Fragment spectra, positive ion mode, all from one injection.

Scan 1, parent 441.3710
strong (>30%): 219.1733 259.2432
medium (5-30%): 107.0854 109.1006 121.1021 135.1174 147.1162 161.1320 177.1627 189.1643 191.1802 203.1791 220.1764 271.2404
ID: Likely formula C30H48O2 ([M+H]+, ion C30H49O2+). Eluted at 7.6 min.
Annotated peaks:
m/z 107.0854 C8H11+
m/z 109.1006 C8H13+
m/z 121.1021 C9H13+
m/z 135.1174 C10H15+
m/z 147.1162 C11H15+
m/z 161.1320 C12H17+
m/z 177.1627 C13H21+
m/z 189.1643 C14H21+
m/z 191.1802 C14H23+
m/z 203.1791 C15H23+
m/z 219.1733 C15H23O+
m/z 271.2404 C20H31+

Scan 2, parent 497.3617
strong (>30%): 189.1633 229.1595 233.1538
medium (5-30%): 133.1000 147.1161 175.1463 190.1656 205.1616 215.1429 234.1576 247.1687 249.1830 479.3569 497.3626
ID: Ion formula C32H49O4+; adduct and structure open. Eluted at 7.8 min.
Annotated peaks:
m/z 147.1161 C11H15+
m/z 189.1633 C14H21+
m/z 215.1429 C15H19O+
m/z 229.1595 C16H21O+
m/z 233.1538 C15H21O2+
m/z 247.1687 C16H23O2+

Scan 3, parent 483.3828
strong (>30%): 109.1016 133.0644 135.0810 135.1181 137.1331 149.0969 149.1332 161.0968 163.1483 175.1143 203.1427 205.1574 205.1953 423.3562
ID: Likely formula C32H50O3 ([M+H]+, ion C32H51O3+). Class: Prenol lipids. Eluted at 8.0 min.
Annotated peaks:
m/z 109.1016 C8H13+
m/z 133.0644 C9H9O+
m/z 135.0810 C9H11O+
m/z 137.1331 C10H17+
m/z 149.0969 C10H13O+
m/z 149.1332 C11H17+
m/z 161.0968 C11H13O+
m/z 163.1483 C12H19+
m/z 203.1427 C14H19O+
m/z 205.1953 C15H25+

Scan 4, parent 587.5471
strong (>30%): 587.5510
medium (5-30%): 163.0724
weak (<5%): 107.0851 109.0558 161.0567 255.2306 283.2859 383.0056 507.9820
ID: Ion formula C36H72N2NaO2+; adduct and structure open. This ion alone may not settle the call. Eluted at 11.4 min.
Annotated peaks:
m/z 107.0851 C8H11+
m/z 163.0724 C8H12NaO2+
m/z 255.2306 C16H31O2+
m/z 587.5510 C36H72N2NaO2+ precursor

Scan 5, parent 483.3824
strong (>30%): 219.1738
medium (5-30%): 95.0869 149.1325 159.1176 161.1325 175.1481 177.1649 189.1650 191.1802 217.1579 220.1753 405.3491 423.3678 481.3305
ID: Likely formula C32H50O3 ([M+H]+, ion C32H51O3+). Class: Prenol lipids. Eluted at 8.5 min.
Annotated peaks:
m/z 149.1325 C11H17+
m/z 159.1176 C12H15+
m/z 161.1325 C12H17+
m/z 175.1481 C13H19+
m/z 191.1802 C14H23+
m/z 217.1579 C15H21O+
m/z 219.1738 C15H23O+
m/z 405.3491 C30H45+ (loss of C2H6O3)

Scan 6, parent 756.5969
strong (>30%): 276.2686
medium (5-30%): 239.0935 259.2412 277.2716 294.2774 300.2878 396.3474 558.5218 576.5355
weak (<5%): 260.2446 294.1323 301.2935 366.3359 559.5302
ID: Likely formula C43H81NO9 ([M+H]+, ion C43H82NO9+). Class: Sphingolipids. Eluted at 9.3 min.
Annotated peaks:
m/z 259.2412 C19H31+
m/z 276.2686 C19H34N+
m/z 294.1323 C15H20NO5+
m/z 294.2774 C19H36NO+
m/z 366.3359 C23H44NO2+
m/z 396.3474 C24H46NO3+
m/z 559.5302 C34H71O5+
m/z 576.5355 C37H70NO3+

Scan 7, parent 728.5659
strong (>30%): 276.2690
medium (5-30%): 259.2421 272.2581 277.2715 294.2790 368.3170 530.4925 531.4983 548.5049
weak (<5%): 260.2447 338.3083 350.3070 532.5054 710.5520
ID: [M+H]+ of HexCer 35:2;O3, C41H77NO9. Eluted at 8.8 min.
Annotated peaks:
m/z 259.2421 C19H31+
m/z 272.2581 C16H34NO2+
m/z 276.2690 C19H34N+
m/z 294.2790 C19H36NO+
m/z 368.3170 C22H42NO3+
m/z 530.4925 C35H64NO2+
m/z 548.5049 C35H66NO3+

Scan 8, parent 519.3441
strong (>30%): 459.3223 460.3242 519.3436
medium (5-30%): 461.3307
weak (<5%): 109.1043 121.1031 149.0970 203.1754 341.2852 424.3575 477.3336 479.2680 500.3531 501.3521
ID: Ion formula C32H48NaO4+; adduct and structure open. This ion alone may not settle the call. Eluted at 8.0 min.
Annotated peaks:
m/z 341.2852 C24H37O+
m/z 459.3223 C30H44NaO2+ (loss of C2H4O2)
m/z 519.3436 C32H48NaO4+ precursor

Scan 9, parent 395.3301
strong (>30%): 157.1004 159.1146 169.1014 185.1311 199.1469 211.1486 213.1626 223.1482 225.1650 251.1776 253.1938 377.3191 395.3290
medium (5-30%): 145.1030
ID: Ion formula C28H43O+; adduct and structure open. Class: Steroids and steroid derivatives. Eluted at 8.1 min.
Chance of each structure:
Cerevisterol, CC(C)C(C)C=CC(C)C1CCC2C3=CC(O)C4(O)CC(O)CCC4(C)C3CCC21C as [M+H-2H2O]+ 0.17
ergosta-5,7,22,24(28)-tetraen-3beta-ol, C=C(C=CC(C)C1CCC2C3=CC=C4CC(O)CCC4(C)C3CCC21C)C(C)C as [M+H]+ 0.14
2beta,3beta,12alpha-trihydroxyergosta-7,22-diene, CC(C)C(C)C=CC(C)C1CCC2C3=CCC4CC(O)C(O)CC4(C)C3CC(O)C21C as [M+H-2H2O]+ 0.06
none of these 0.63
Annotated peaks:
m/z 157.1004 C12H13+
m/z 169.1014 C13H13+
m/z 199.1469 C15H19+
m/z 211.1486 C16H19+
m/z 213.1626 C16H21+
m/z 223.1482 C17H19+
m/z 253.1938 C19H25+
m/z 377.3191 C28H41+ (loss of H2O)
m/z 395.3290 C28H43O+ precursor

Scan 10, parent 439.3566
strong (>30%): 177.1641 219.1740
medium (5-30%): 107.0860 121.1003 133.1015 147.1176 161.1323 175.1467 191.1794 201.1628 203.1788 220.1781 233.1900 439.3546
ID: Likely formula C30H46O2 ([M+H]+, ion C30H47O2+). Class: Prenol lipids. Eluted at 7.9 min.
Annotated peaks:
m/z 107.0860 C8H11+
m/z 121.1003 C9H13+
m/z 133.1015 C10H13+
m/z 147.1176 C11H15+
m/z 161.1323 C12H17+
m/z 177.1641 C13H21+
m/z 191.1794 C14H23+
m/z 201.1628 C15H21+
m/z 203.1788 C15H23+
m/z 219.1740 C15H23O+
m/z 233.1900 C16H25O+
m/z 439.3546 C30H47O2+ precursor

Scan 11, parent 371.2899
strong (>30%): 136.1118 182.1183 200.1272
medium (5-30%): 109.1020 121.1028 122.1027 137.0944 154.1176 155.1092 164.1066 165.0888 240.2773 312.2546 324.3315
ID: Ion formula C20H39N2O4+; adduct and structure open. This ion alone may not settle the call. Eluted at 6.9 min.
Annotated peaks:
m/z 109.1020 C8H13+
m/z 136.1118 C9H14N+
m/z 164.1066 C10H14NO+
m/z 182.1183 C10H16NO2+
m/z 200.1272 C10H18NO3+
m/z 312.2546 C18H34NO3+ (loss of C2H5NO)

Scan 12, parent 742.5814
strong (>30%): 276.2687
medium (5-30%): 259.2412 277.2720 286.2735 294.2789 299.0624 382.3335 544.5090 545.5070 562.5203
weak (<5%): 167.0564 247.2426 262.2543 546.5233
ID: [M+H]+ of HexCer 36:2;O3, C42H79NO9. Eluted at 9.0 min.
Annotated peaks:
m/z 247.2426 C18H31+
m/z 259.2412 C19H31+
m/z 276.2687 C19H34N+
m/z 286.2735 C17H36NO2+
m/z 294.2789 C19H36NO+
m/z 544.5090 C36H66NO2+
m/z 545.5070 C40H65+
m/z 546.5233 C36H68NO2+
m/z 562.5203 C36H68NO3+

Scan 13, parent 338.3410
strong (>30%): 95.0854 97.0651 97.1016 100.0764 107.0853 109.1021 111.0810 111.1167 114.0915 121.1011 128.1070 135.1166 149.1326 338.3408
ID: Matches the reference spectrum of FA 22:1 amide: C22H43NO, ion [M+H]+. Belongs to fatty acid amide. Eluted at 8.4 min.
Annotated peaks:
m/z 95.0854 C7H11+
m/z 97.1016 C7H13+
m/z 100.0764 C5H10NO+
m/z 107.0853 C8H11+
m/z 111.1167 C8H15+
m/z 114.0915 C6H12NO+
m/z 121.1011 C9H13+
m/z 128.1070 C7H14NO+
m/z 135.1166 C10H15+
m/z 149.1326 C11H17+
m/z 338.3408 C22H44NO+ precursor

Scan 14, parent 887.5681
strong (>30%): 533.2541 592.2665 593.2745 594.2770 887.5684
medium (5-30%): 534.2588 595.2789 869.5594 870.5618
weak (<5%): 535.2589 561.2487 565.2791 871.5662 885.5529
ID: Likely formula C55H74N4O6 ([M+H]+, ion C55H75N4O6+). Eluted at 10.1 min.
Annotated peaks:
m/z 533.2541 C33H33N4O3+
m/z 592.2665 C37H38NO6+
m/z 593.2745 C35H37N4O5+
m/z 869.5594 C55H73N4O5+ (loss of H2O)
m/z 870.5618 C55H74N4O5+•
m/z 887.5684 C55H75N4O6+ precursor

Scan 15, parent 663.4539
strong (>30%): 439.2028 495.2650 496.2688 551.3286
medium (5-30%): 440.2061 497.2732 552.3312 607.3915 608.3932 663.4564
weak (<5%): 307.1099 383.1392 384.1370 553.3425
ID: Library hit: Tris(2,4-di-tert-butylphenyl)phosphate; C42H63O4P; [M+H]+; CC(C)(C)c1ccc(OP(=O)(Oc2ccc(C(C)(C)C)cc2C(C)(C)C)Oc2ccc(C(C)(C)C)cc2C(C)(C)C)c(C(C)(C)C)c1. (Organic phosphoric acids and derivatives). Eluted at 10.3 min.
Annotated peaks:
m/z 383.1392 C22H24O4P+
m/z 439.2028 C26H32O4P+
m/z 495.2650 C30H40O4P+
m/z 551.3286 C34H48O4P+
m/z 607.3915 C38H56O4P+ (loss of C4H8)
m/z 663.4564 C42H64O4P+ precursor

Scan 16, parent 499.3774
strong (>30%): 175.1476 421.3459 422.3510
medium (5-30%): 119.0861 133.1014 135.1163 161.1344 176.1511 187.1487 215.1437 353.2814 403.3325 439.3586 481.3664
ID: Ion formula C32H51O4+; adduct and structure open. Eluted at 8.2 min.
Annotated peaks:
m/z 119.0861 C9H11+
m/z 133.1014 C10H13+
m/z 135.1163 C10H15+
m/z 175.1476 C13H19+
m/z 187.1487 C14H19+
m/z 215.1437 C15H19O+
m/z 421.3459 C30H45O+ (loss of C2H6O3)
m/z 439.3586 C30H47O2+ (loss of C2H4O2)
m/z 481.3664 C32H49O3+ (loss of H2O)

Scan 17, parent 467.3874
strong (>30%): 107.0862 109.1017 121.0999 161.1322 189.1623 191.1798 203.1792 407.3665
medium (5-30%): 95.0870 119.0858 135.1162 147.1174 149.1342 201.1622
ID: Ion formula C32H51O2+; adduct and structure open. Class: Prenol lipids. Eluted at 9.0 min.
Annotated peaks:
m/z 107.0862 C8H11+
m/z 109.1017 C8H13+
m/z 119.0858 C9H11+
m/z 135.1162 C10H15+
m/z 147.1174 C11H15+
m/z 161.1322 C12H17+
m/z 191.1798 C14H23+
m/z 203.1792 C15H23+
m/z 407.3665 C30H47+ (loss of C2H4O2)

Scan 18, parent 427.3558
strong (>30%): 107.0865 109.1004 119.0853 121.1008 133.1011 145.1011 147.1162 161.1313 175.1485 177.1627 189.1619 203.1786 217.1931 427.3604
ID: Ion formula C29H47O2+; adduct and structure open. Eluted at 8.0 min.
Annotated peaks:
m/z 109.1004 C8H13+
m/z 119.0853 C9H11+
m/z 121.1008 C9H13+
m/z 133.1011 C10H13+
m/z 145.1011 C11H13+
m/z 147.1162 C11H15+
m/z 175.1485 C13H19+
m/z 177.1627 C13H21+
m/z 203.1786 C15H23+
m/z 427.3604 C29H47O2+ precursor

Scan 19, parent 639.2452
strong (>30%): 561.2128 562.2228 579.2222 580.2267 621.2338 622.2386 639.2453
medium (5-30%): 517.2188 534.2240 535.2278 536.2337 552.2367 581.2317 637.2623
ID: Likely formula C35H34N4O8 ([M+H]+, ion C35H35N4O8+). Eluted at 7.2 min.
Annotated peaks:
m/z 517.2188 C29H31N3O6+•
m/z 534.2240 C29H32N3O7+
m/z 552.2367 C34H34NO6+ (loss of CHN3O2)
m/z 561.2128 C33H29N4O5+ (loss of C2H6O3)
m/z 579.2222 C33H31N4O6+ (loss of C2H4O2)
m/z 621.2338 C35H33N4O7+ (loss of H2O)
m/z 639.2453 C35H35N4O8+ precursor

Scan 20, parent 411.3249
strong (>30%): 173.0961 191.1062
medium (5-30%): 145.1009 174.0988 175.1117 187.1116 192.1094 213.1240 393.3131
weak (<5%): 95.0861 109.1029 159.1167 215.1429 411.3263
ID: Ion formula C28H43O2+; adduct and structure open. Class: Steroids and steroid derivatives. Eluted at 7.8 min.
Annotated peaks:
m/z 95.0861 C7H11+
m/z 145.1009 C11H13+
m/z 173.0961 C12H13O+
m/z 175.1117 C12H15O+
m/z 187.1116 C13H15O+
m/z 191.1062 C12H15O2+
m/z 215.1429 C15H19O+
m/z 393.3131 C28H41O+ (loss of H2O)
m/z 411.3263 C28H43O2+ precursor

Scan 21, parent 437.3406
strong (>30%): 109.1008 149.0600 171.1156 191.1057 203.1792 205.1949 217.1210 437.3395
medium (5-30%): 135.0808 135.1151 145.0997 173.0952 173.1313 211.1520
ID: Ion formula C30H45O2+; adduct and structure open. Eluted at 8.6 min.
Annotated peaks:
m/z 109.1008 C8H13+
m/z 135.0808 C9H11O+
m/z 149.0600 C9H9O2+
m/z 173.0952 C12H13O+
m/z 191.1057 C12H15O2+
m/z 203.1792 C15H23+
m/z 205.1949 C15H25+
m/z 217.1210 C14H17O2+
m/z 437.3395 C30H45O2+ precursor

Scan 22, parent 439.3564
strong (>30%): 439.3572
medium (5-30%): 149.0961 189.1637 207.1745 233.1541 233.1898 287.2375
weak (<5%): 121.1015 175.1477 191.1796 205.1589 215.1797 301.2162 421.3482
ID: Ion formula C30H47O2+; adduct and structure open. Class: Prenol lipids. Eluted at 8.3 min.
Annotated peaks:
m/z 121.1015 C9H13+
m/z 149.0961 C10H13O+
m/z 175.1477 C13H19+
m/z 189.1637 C14H21+
m/z 191.1796 C14H23+
m/z 205.1589 C14H21O+
m/z 207.1745 C14H23O+
m/z 215.1797 C16H23+
m/z 233.1541 C15H21O2+
m/z 233.1898 C16H25O+
m/z 287.2375 C20H31O+
m/z 301.2162 C20H29O2+
m/z 421.3482 C30H45O+ (loss of H2O)
m/z 439.3572 C30H47O2+ precursor

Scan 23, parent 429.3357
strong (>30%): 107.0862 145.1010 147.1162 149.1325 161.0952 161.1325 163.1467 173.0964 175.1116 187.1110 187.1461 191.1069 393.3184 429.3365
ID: Likely formula C28H44O3 ([M+H]+, ion C28H45O3+). Class: Steroids and steroid derivatives. Eluted at 8.1 min.
Chance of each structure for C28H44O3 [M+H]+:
Ergosterol peroxide, CC(C)C(C)C=CC(C)C1CCC2C1(C)CCC1C23C=CC2(CC(O)CCC12C)OO3 0.31
CC(C)CC=CC(C)C1CCC2C1(C)CCC1C23C=CC2(CC(C)(O)CCC12C)OO3 0.09
CC(C)C(C)C=CC(C)C1CCC2(C)C1CCC1C3(C)CCC(O)CC34C=CC12OO4 0.04
none of these 0.56
Annotated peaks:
m/z 107.0862 C8H11+
m/z 145.1010 C11H13+
m/z 147.1162 C11H15+
m/z 149.1325 C11H17+
m/z 161.0952 C11H13O+
m/z 161.1325 C12H17+
m/z 173.0964 C12H13O+
m/z 175.1116 C12H15O+
m/z 187.1110 C13H15O+
m/z 191.1069 C12H15O2+
m/z 429.3365 C28H45O3+ precursor

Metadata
Organism or sample type: Atta texana
MS platform: maXis
This injection: setting: fungus garden layer C; method: C18 reversed phase LC, maXis Q-TOF, ESI positive; extract: dichloromethane-methanol (2:1); material: fungus garden
Data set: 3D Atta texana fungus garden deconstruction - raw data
Tags: Atta texana, Fungus-growing Atta texana
Accession: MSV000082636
